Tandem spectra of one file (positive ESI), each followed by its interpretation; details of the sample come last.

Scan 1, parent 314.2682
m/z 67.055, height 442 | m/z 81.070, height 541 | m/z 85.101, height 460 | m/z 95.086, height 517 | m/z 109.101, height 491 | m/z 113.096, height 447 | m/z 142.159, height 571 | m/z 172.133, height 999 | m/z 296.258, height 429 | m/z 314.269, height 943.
Composition C18H36NO3+; not identified further. Eluted at 243 s.
Fragment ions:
- 67.055 C5H7+
- 81.070 C6H9+
- 85.101 C6H13+
- 95.086 C7H11+
- 109.101 C8H13+
- 113.096 C7H13O+
- 142.159 C9H20N+ (C9H16O3 lost)
- 172.133 C9H18NO2+ (C9H18O lost)
- 296.258 C18H34NO2+ (H2O lost)
- 314.269 C18H36NO3+ (precursor)

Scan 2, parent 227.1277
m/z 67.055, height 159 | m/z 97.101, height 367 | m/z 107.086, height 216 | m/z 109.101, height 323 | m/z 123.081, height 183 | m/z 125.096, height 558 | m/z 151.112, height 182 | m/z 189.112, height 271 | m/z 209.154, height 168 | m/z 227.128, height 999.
Composition C12H19O4+; not identified further. Eluted at 213 s.
Fragment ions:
- 67.055 C5H7+ (C7H12O4 lost)
- 97.101 C7H13+ (C5H6O4 lost)
- 107.086 C8H11+ (C4H8O4 lost)
- 109.101 C8H13+ (C4H6O4 lost)
- 123.081 C8H11O+ (C4H8O3 lost)
- 125.096 C8H13O+ (C4H6O3 lost)
- 151.112 C10H15O+ (C2H4O3 lost)
- 189.112 C9H17O4+ (C3H2 lost)
- 227.128 C12H19O4+ (precursor)

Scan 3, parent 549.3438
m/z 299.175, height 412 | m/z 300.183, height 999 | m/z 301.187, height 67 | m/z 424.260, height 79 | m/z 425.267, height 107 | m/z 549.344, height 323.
Unknown. Eluted at 222 s.

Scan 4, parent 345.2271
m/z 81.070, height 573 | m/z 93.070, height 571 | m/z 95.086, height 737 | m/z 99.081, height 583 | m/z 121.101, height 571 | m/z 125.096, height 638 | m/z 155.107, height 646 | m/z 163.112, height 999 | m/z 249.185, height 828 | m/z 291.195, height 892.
Composition C18H33O6+; not identified further. Eluted at 210 s.
Fragment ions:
- 81.070 C6H9+
- 93.070 C7H9+
- 95.086 C7H11+
- 99.081 C6H11O+
- 125.096 C8H13O+
- 155.107 C9H15O2+ (C9H18O4 lost)
- 163.112 C11H15O+ (C7H18O5 lost)
- 249.185 C16H25O2+ (C2H8O4 lost)
- 291.195 C18H27O3+ (3 H2O lost)

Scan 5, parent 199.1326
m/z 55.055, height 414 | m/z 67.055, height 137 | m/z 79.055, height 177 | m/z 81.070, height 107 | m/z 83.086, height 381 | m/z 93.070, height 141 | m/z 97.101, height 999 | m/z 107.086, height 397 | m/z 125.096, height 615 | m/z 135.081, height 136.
Composition C11H19O3+; not identified further. Eluted at 238 s.
Fragment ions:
- 55.055 C4H7+ (C7H12O3 lost)
- 67.055 C5H7+ (C6H12O3 lost)
- 79.055 C6H7+ (C5H12O3 lost)
- 81.070 C6H9+ (C5H10O3 lost)
- 83.086 C6H11+ (C5H8O3 lost)
- 93.070 C7H9+ (C4H10O3 lost)
- 97.101 C7H13+ (C4H6O3 lost)
- 107.086 C8H11+ (C3H8O3 lost)
- 125.096 C8H13O+ (C3H6O2 lost)
- 135.081 C9H11O+ (C2H8O2 lost)

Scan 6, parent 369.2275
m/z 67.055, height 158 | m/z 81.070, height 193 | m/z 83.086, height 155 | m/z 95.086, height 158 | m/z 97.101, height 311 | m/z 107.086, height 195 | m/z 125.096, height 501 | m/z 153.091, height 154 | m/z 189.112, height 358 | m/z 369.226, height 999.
Composition C20H33O6+; not identified further. Eluted at 231 s.
Fragment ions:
- 67.055 C5H7+
- 81.070 C6H9+
- 83.086 C6H11+
- 95.086 C7H11+
- 97.101 C7H13+
- 107.086 C8H11+
- 125.096 C8H13O+
- 153.091 C9H13O2+
- 189.112 C9H17O4+ (C11H16O2 lost)
- 369.226 C20H33O6+ (precursor)

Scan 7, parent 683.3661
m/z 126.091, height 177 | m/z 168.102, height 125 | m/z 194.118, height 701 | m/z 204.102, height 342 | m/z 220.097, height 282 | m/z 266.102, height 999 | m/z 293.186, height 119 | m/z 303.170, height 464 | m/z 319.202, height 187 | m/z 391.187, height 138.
Not annotated. Eluted at 221 s.

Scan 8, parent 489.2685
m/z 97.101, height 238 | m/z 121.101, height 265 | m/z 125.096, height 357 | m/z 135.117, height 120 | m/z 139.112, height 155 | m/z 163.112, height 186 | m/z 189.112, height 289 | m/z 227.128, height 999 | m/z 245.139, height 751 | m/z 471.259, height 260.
Composition C24H41O10+; not identified further. Eluted at 241 s.
Fragment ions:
- 97.101 C7H13+
- 125.096 C8H13O+
- 135.117 C10H15+
- 139.112 C9H15O+
- 163.112 C11H15O+
- 189.112 C9H17O4+
- 227.128 C12H19O4+
- 245.139 C12H21O5+
- 471.259 C24H39O9+ (H2O lost)

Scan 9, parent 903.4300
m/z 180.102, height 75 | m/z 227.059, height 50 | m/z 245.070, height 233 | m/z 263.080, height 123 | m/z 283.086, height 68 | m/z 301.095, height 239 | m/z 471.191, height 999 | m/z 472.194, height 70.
Unknown. Eluted at 241 s.

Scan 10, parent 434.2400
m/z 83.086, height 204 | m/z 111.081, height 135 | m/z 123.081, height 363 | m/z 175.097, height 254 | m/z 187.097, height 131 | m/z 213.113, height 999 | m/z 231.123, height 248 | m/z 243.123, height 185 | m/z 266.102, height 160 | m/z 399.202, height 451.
Likely formula C20H32O9 ([M+NH4]+, ion C20H36NO9+). Eluted at 209 s.
Fragment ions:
- 83.086 C6H11+
- 111.081 C7H11O+
- 123.081 C8H11O+
- 175.097 C8H15O4+
- 187.097 C9H15O4+
- 213.113 C11H17O4+
- 231.123 C11H19O5+
- 243.123 C12H19O5+ (C8H17NO4 lost)
- 399.202 C20H31O8+ (H2O + NH3 lost)

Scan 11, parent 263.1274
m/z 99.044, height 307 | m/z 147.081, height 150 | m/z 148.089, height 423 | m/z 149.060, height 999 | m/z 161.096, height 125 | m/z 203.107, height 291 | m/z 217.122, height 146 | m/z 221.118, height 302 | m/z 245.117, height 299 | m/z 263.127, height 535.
Composition C15H19O4+; not identified further. Eluted at 223 s.
Fragment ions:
- 99.044 C5H7O2+ (C10H12O2 lost)
- 147.081 C10H11O+ (C5H8O3 lost)
- 148.089 C10H12O+•
- 149.060 C9H9O2+ (C6H10O2 lost)
- 161.096 C11H13O+ (C4H6O3 lost)
- 203.107 C13H15O2+ (C2H4O2 lost)
- 217.122 C14H17O2+ (CH2O2 lost)
- 221.118 C13H17O3+ (C2H2O lost)
- 245.117 C15H17O3+ (H2O lost)
- 263.127 C15H19O4+ (precursor)

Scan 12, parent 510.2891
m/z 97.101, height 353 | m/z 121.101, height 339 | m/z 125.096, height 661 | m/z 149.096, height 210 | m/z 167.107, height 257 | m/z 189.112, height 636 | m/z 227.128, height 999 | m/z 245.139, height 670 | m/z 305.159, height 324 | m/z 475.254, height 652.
Likely formula C23H40O11 ([M+NH4]+, ion C23H44NO11+). Eluted at 213 s.
Fragment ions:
- 97.101 C7H13+
- 125.096 C8H13O+
- 149.096 C10H13O+
- 167.107 C10H15O2+
- 189.112 C9H17O4+
- 227.128 C12H19O4+
- 245.139 C12H21O5+
- 305.159 C14H25O7+
- 475.254 C23H39O10+ (H2O + NH3 lost)

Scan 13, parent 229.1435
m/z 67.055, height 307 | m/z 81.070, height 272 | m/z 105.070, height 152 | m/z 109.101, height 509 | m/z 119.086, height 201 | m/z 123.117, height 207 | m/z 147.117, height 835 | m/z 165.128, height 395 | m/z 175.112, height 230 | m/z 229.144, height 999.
Level 3: C12H20O4 | [M+H]+ | FA 12:2;O2 or isomer. Only the carbons, unsaturation and extra oxygens of the chain are known. Eluted at 212 s.
Fragment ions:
- 67.055 C5H7+ (C7H14O4 lost)
- 81.070 C6H9+ (C6H12O4 lost)
- 105.070 C8H9+ (C4H12O4 lost)
- 109.101 C8H13+ (C4H8O4 lost)
- 119.086 C9H11+ (C3H10O4 lost)
- 123.117 C9H15+ (C3H6O4 lost)
- 147.117 C11H15+ (CH6O4 lost)
- 165.128 C11H17O+ (CH2O2 + H2O lost)
- 175.112 C12H15O+ (3 H2O lost)
- 229.144 C12H21O4+ (precursor)

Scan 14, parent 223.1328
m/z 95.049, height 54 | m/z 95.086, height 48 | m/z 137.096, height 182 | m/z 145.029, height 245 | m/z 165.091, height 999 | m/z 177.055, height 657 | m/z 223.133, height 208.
Composition C13H19O3+; not identified further. Eluted at 240 s.
Fragment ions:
- 95.049 C6H7O+ (C7H12O2 lost)
- 95.086 C7H11+ (C6H8O3 lost)
- 137.096 C9H13O+ (C4H6O2 lost)
- 165.091 C10H13O2+ (C3H6O lost)
- 223.133 C13H19O3+ (precursor)

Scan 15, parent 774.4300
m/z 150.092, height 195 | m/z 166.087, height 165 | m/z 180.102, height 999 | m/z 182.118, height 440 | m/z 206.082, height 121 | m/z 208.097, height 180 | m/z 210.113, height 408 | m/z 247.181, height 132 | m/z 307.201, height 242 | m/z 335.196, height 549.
Not annotated. Eluted at 230 s.

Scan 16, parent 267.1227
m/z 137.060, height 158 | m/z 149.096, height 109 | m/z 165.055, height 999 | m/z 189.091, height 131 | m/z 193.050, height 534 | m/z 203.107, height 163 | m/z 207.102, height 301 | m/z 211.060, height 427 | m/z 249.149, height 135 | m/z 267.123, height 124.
Composition C14H19O5+; not identified further. Eluted at 222 s.
Fragment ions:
- 137.060 C8H9O2+ (C6H10O3 lost)
- 149.096 C10H13O+ (C4H6O4 lost)
- 165.055 C9H9O3+ (C5H10O2 lost)
- 189.091 C12H13O2+ (C2H6O3 lost)
- 193.050 C10H9O4+ (C4H10O lost)
- 203.107 C13H15O2+ (CH2O2 + H2O lost)
- 207.102 C12H15O3+ (C2H4O2 lost)
- 211.060 C10H11O5+ (C4H8 lost)
- 267.123 C14H19O5+ (precursor)

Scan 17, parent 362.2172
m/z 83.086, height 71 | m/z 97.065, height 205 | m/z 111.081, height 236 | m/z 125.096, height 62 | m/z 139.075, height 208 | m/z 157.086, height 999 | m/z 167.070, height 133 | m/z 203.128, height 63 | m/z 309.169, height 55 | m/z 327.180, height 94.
Likely formula C17H28O7 ([M+NH4]+, ion C17H32NO7+). Eluted at 218 s.
Fragment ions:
- 83.086 C6H11+
- 97.065 C6H9O+
- 111.081 C7H11O+
- 125.096 C8H13O+
- 139.075 C8H11O2+
- 157.086 C8H13O3+
- 167.070 C9H11O3+ (C8H21NO4 lost)
- 203.128 C10H19O4+ (C7H13NO3 lost)
- 309.169 C17H25O5+ (2 H2O + NH3 lost)
- 327.180 C17H27O6+ (H2O + NH3 lost)
Possible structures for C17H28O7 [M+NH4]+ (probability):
- Monic acid A, CC(=CC(=O)O)CC1OCC(CC2OC2C(C)C(C)O)C(O)C1O 0.28
- something else 0.72

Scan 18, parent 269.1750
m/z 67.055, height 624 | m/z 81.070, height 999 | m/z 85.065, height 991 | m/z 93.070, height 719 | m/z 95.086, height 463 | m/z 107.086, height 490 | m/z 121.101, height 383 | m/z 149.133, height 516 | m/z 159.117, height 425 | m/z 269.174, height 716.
Composition C15H25O4+; not identified further. Eluted at 215 s.
Fragment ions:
- 67.055 C5H7+
- 81.070 C6H9+ (C9H16O4 lost)
- 85.065 C5H9O+ (C10H16O3 lost)
- 93.070 C7H9+ (C8H16O4 lost)
- 95.086 C7H11+ (C8H14O4 lost)
- 107.086 C8H11+ (C7H14O4 lost)
- 149.133 C11H17+ (C4H8O4 lost)
- 159.117 C12H15+ (C3H10O4 lost)
- 269.174 C15H25O4+ (precursor)

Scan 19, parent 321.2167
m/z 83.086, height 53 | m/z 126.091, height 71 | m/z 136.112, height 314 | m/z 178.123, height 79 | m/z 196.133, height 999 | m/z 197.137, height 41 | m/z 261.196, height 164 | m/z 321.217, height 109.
Tentative composition C18H29N2O3+. Eluted at 222 s.
Fragment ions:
- 83.086 C6H11+
- 126.091 C7H12NO+ (C11H17NO2 lost)
- 136.112 C9H14N+ (C9H15NO3 lost)
- 178.123 C11H16NO+ (C7H13NO2 lost)
- 196.133 C11H18NO2+ (C7H11NO lost)
- 261.196 C16H25N2O+ (C2H4O2 lost)
- 321.217 C18H29N2O3+ (precursor)

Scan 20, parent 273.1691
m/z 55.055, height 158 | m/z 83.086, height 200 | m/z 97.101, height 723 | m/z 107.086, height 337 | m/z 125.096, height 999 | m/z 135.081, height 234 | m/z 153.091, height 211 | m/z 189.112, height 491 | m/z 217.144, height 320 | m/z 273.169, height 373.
Tentative composition C14H25O5+. Eluted at 214 s.
Fragment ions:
- 55.055 C4H7+
- 83.086 C6H11+ (C8H14O5 lost)
- 97.101 C7H13+ (C7H12O5 lost)
- 107.086 C8H11+ (C6H14O5 lost)
- 125.096 C8H13O+ (C6H12O4 lost)
- 135.081 C9H11O+ (C5H14O4 lost)
- 153.091 C9H13O2+ (C5H12O3 lost)
- 189.112 C9H17O4+ (C5H8O lost)
- 217.144 C11H21O4+ (C3H4O lost)
- 273.169 C14H25O5+ (precursor)

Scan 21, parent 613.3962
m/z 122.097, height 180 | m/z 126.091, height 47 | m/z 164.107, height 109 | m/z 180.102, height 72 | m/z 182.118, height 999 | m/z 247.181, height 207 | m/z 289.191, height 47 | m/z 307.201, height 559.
No annotation. Eluted at 211 s.

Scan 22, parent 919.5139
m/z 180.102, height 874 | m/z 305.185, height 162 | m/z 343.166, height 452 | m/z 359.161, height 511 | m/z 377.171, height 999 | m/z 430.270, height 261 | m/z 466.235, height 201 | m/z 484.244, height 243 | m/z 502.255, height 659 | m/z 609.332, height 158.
Unknown. Eluted at 242 s.

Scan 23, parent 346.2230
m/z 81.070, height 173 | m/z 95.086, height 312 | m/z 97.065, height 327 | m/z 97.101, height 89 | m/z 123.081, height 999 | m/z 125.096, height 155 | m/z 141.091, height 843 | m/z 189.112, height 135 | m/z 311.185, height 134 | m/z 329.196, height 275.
Likely formula C17H28O6 ([M+NH4]+, ion C17H32NO6+). Eluted at 238 s.
Fragment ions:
- 81.070 C6H9+
- 95.086 C7H11+
- 97.065 C6H9O+
- 97.101 C7H13+
- 123.081 C8H11O+
- 125.096 C8H13O+
- 141.091 C8H13O2+
- 189.112 C9H17O4+ (C8H15NO2 lost)
- 311.185 C17H27O5+ (H2O + NH3 lost)
- 329.196 C17H29O6+ (NH3 lost)

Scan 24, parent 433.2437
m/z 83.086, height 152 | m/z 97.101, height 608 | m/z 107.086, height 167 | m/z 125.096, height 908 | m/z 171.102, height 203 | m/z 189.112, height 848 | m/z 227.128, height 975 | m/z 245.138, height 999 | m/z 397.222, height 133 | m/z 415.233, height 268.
Tentative composition C21H37O9+. Eluted at 237 s.
Fragment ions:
- 83.086 C6H11+
- 97.101 C7H13+
- 107.086 C8H11+
- 125.096 C8H13O+
- 171.102 C9H15O3+
- 189.112 C9H17O4+
- 227.128 C12H19O4+
- 245.138 C12H21O5+ (C9H16O4 lost)
- 397.222 C21H33O7+ (2 H2O lost)
- 415.233 C21H35O8+ (H2O lost)

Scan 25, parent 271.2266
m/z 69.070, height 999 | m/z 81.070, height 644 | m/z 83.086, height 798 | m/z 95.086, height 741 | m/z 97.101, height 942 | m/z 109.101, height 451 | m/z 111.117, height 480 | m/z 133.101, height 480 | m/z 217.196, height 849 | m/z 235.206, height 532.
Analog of 16-hydroxypalmitic acid (O=C(O)CCCCCCCCCCCCCCCO); mass difference -2.0157, -H2. That gives C16H30O3 ([M+H]+). Suggests two fewer hydrogens (one more ring or double bond). Treat the relationship as a lead only. Eluted at 240 s.
Fragment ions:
- 69.070 C5H9+
- 81.070 C6H9+ (C10H22O3 lost)
- 83.086 C6H11+ (C10H20O3 lost)
- 95.086 C7H11+ (C9H20O3 lost)
- 97.101 C7H13+ (C9H18O3 lost)
- 109.101 C8H13+ (C8H18O3 lost)
- 111.117 C8H15+ (C8H16O3 lost)
- 133.101 C10H13+ (C6H18O3 lost)
- 217.196 C16H25+ (3 H2O lost)
- 235.206 C16H27O+ (2 H2O lost)

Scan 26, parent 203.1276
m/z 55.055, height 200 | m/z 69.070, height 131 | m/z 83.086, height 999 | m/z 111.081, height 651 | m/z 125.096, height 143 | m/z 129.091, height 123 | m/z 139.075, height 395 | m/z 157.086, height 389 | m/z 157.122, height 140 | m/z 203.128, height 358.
Composition C10H19O4+; not identified further. Class: Fatty Acyls. Eluted at 214 s.
Fragment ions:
- 55.055 C4H7+ (C6H12O4 lost)
- 69.070 C5H9+ (C5H10O4 lost)
- 83.086 C6H11+ (C4H8O4 lost)
- 111.081 C7H11O+ (C3H8O3 lost)
- 125.096 C8H13O+ (C2H6O3 lost)
- 129.091 C7H13O2+ (C3H6O2 lost)
- 139.075 C8H11O2+ (C2H8O2 lost)
- 157.086 C8H13O3+ (C2H6O lost)
- 157.122 C9H17O2+ (CH2O2 lost)
- 203.128 C10H19O4+ (precursor)

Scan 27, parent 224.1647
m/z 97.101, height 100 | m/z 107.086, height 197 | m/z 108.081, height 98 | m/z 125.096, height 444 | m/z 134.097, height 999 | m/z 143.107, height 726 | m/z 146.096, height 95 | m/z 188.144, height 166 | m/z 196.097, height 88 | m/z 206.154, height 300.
Composition C13H22NO2+; not identified further. Eluted at 220 s.
Fragment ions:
- 97.101 C7H13+ (C6H9NO2 lost)
- 107.086 C8H11+ (C5H11NO2 lost)
- 108.081 C7H10N+ (C6H12O2 lost)
- 125.096 C8H13O+ (C5H9NO lost)
- 134.097 C9H12N+ (C4H10O2 lost)
- 143.107 C8H15O2+ (C5H7N lost)
- 146.096 C10H12N+ (C3H10O2 lost)
- 188.144 C13H18N+ (2 H2O lost)
- 206.154 C13H20NO+ (H2O lost)

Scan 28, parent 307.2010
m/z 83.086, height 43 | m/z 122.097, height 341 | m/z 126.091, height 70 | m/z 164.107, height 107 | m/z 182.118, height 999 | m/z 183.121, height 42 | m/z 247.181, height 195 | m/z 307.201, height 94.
Tentative composition C17H27N2O3+. Eluted at 210 s.
Fragment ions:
- 83.086 C6H11+
- 122.097 C8H12N+ (C9H15NO3 lost)
- 126.091 C7H12NO+ (C10H15NO2 lost)
- 164.107 C10H14NO+ (C7H13NO2 lost)
- 182.118 C10H16NO2+ (C7H11NO lost)
- 247.181 C15H23N2O+ (C2H4O2 lost)
- 307.201 C17H27N2O3+ (precursor)

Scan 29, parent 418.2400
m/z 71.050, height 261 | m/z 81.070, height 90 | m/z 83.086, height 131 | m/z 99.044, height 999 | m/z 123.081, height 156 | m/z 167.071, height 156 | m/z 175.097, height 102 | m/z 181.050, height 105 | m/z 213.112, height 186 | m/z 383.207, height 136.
Likely formula C20H32O8 ([M+NH4]+, ion C20H36NO8+). Eluted at 208 s.
Fragment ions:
- 71.050 C4H7O+
- 81.070 C6H9+
- 83.086 C6H11+
- 99.044 C5H7O2+
- 123.081 C8H11O+
- 167.071 C9H11O3+
- 175.097 C8H15O4+
- 181.050 C9H9O4+
- 213.112 C11H17O4+
- 383.207 C20H31O7+ (H2O + NH3 lost)

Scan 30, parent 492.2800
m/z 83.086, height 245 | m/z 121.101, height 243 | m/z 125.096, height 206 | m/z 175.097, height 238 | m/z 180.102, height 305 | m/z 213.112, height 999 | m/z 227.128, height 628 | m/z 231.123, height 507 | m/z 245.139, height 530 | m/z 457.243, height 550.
Composition C23H42NO10+; not identified further. Eluted at 227 s.
Fragment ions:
- 83.086 C6H11+
- 125.096 C8H13O+
- 175.097 C8H15O4+
- 180.102 C10H14NO2+
- 213.112 C11H17O4+
- 227.128 C12H19O4+
- 231.123 C11H19O5+
- 245.139 C12H21O5+
- 457.243 C23H37O9+ (H2O + NH3 lost)

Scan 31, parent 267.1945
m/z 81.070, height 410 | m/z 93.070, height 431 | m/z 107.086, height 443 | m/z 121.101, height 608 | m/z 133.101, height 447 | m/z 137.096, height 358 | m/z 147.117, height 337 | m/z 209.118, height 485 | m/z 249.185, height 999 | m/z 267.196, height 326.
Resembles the [M+H-2H2O]+ spectrum of FA 18:2;O3 (m/z 293.2111); the precursor differs by -C2H2. That gives C16H27O3+. The scaffold is a hypothesis. Eluted at 230 s.
Fragment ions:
- 81.070 C6H9+ (C10H18O3 lost)
- 93.070 C7H9+ (C9H18O3 lost)
- 107.086 C8H11+ (C8H16O3 lost)
- 133.101 C10H13+ (C6H14O3 lost)
- 137.096 C9H13O+ (C7H14O2 lost)
- 147.117 C11H15+ (C5H12O3 lost)
- 249.185 C16H25O2+ (H2O lost)
- 267.196 C16H27O3+ (precursor)

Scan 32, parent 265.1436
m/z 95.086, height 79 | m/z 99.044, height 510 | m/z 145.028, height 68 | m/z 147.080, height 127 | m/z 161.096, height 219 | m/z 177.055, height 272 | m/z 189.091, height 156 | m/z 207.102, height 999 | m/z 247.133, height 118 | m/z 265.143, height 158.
Composition C15H21O4+; not identified further. Eluted at 235 s.
Fragment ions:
- 95.086 C7H11+ (C8H10O4 lost)
- 99.044 C5H7O2+ (C10H14O2 lost)
- 145.028 C9H5O2+ (C6H16O2 lost)
- 147.080 C10H11O+ (C5H10O3 lost)
- 161.096 C11H13O+ (C4H8O3 lost)
- 177.055 C10H9O3+ (C5H12O lost)
- 189.091 C12H13O2+ (C3H8O2 lost)
- 207.102 C12H15O3+ (C3H6O lost)
- 247.133 C15H19O3+ (H2O lost)
- 265.143 C15H21O4+ (precursor)

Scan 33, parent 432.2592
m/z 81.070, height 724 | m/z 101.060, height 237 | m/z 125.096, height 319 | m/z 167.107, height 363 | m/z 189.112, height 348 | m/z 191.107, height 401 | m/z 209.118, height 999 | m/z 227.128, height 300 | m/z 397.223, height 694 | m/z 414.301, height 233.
Likely formula C21H34O8 ([M+NH4]+, ion C21H38NO8+). Eluted at 231 s.
Fragment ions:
- 81.070 C6H9+
- 101.060 C5H9O2+
- 125.096 C8H13O+
- 167.107 C10H15O2+
- 189.112 C9H17O4+
- 191.107 C12H15O2+
- 209.118 C12H17O3+
- 227.128 C12H19O4+
- 397.223 C21H33O7+ (H2O + NH3 lost)

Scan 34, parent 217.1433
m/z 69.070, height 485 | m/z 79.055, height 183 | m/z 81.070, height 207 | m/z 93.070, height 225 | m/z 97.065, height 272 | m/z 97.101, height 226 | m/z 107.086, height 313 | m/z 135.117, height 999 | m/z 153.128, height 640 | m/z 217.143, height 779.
Composition C11H21O4+; not identified further. Eluted at 215 s.
Fragment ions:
- 69.070 C5H9+ (C6H12O4 lost)
- 79.055 C6H7+ (C5H14O4 lost)
- 81.070 C6H9+ (C5H12O4 lost)
- 93.070 C7H9+ (C4H12O4 lost)
- 97.065 C6H9O+ (C5H12O3 lost)
- 97.101 C7H13+ (C4H8O4 lost)
- 107.086 C8H11+ (C3H10O4 lost)
- 135.117 C10H15+ (CH6O4 lost)
- 153.128 C10H17O+ (CH2O2 + H2O lost)
- 217.143 C11H21O4+ (precursor)

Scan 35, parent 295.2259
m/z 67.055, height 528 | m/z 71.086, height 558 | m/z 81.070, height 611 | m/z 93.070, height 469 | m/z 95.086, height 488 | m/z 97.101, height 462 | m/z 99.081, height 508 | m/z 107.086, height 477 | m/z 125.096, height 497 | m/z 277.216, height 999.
Composition C18H31O3+; not identified further. Eluted at 228 s.
Fragment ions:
- 67.055 C5H7+
- 71.086 C5H11+
- 81.070 C6H9+
- 93.070 C7H9+
- 95.086 C7H11+
- 97.101 C7H13+ (C11H18O3 lost)
- 99.081 C6H11O+ (C12H20O2 lost)
- 107.086 C8H11+ (C10H20O3 lost)
- 125.096 C8H13O+ (C10H18O2 lost)
- 277.216 C18H29O2+ (H2O lost)

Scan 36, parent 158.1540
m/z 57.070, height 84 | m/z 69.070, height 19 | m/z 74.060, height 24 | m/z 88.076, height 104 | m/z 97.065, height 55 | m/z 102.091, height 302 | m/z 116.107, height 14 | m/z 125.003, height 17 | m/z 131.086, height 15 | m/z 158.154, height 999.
Likely formula C9H19NO ([M+H]+, ion C9H20NO+). Eluted at 240 s.
Fragment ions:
- 57.070 C4H9+ (C5H11NO lost)
- 69.070 C5H9+ (C4H11NO lost)
- 74.060 C3H8NO+ (C6H12 lost)
- 88.076 C4H10NO+ (C5H10 lost)
- 102.091 C5H12NO+ (C4H8 lost)
- 116.107 C6H14NO+ (C3H6 lost)
- 158.154 C9H20NO+ (precursor)

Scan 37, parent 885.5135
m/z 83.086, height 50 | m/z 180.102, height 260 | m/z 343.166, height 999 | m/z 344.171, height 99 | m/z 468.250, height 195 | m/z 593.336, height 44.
Unassigned. Eluted at 231 s.

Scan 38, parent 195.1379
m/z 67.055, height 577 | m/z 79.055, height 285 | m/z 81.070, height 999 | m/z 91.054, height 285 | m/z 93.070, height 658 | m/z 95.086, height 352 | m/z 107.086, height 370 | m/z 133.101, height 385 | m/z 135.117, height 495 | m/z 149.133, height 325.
Composition C12H19O2+; not identified further. Eluted at 227 s.
Fragment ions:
- 67.055 C5H7+ (C7H12O2 lost)
- 79.055 C6H7+ (C6H12O2 lost)
- 81.070 C6H9+ (C6H10O2 lost)
- 91.054 C7H7+ (C5H12O2 lost)
- 93.070 C7H9+ (C5H10O2 lost)
- 95.086 C7H11+ (C5H8O2 lost)
- 107.086 C8H11+ (C4H8O2 lost)
- 133.101 C10H13+ (C2H6O2 lost)
- 135.117 C10H15+ (C2H4O2 lost)
- 149.133 C11H17+ (CH2O2 lost)

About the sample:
Source: Homo sapiens
Acquired on: Q Exactive
Clinical group: healthy
Extract: ethanol-water (9:1)
Material: feces
Method: C18 positive ESI, Q Exactive
Study: Amerindians UrbanizationGradient
Repository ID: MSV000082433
